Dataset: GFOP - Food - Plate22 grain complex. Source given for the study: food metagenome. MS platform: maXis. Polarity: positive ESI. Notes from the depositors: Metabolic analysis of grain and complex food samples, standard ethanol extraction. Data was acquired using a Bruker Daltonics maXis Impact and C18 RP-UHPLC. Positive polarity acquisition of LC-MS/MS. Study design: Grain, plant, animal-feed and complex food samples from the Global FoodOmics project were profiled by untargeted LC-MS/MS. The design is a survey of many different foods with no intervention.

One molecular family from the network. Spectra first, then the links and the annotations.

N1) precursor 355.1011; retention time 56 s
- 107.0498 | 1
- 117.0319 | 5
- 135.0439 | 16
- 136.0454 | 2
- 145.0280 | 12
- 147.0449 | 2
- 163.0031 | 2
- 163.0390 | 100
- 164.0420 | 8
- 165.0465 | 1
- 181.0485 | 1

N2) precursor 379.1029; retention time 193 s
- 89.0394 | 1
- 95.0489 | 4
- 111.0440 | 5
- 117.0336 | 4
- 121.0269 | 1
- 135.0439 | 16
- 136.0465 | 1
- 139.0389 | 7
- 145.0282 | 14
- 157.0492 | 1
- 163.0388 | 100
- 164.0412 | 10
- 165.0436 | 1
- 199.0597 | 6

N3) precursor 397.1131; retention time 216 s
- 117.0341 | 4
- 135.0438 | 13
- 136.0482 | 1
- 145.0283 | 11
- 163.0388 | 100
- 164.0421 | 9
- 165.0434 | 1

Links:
N3 vs N1: delta m/z 42.0120, +C2H2O
N2 vs N1: delta m/z 24.0018, +C2

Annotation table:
N1: Neutral formula C16H18O9 ([M+H]+); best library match Chlorogenic Acid, SMILES O=C(C=Cc1ccc(O)c(O)c1)OC1CC(O)(C(=O)O)CC(O)C1O. Could also be Cryptochlorogenic acid (O=C(C=Cc1ccc(O)c(O)c1)OC1C(O)CC(O)(C(=O)O)CC1O). Compound class: Organic oxygen compounds / Organooxygen compounds.
N3: Ion C18H21O10+, likely [M+H]+ of C18H20O10; structure open.
N2: Ion formula C18H19O9+; adduct and structure open.
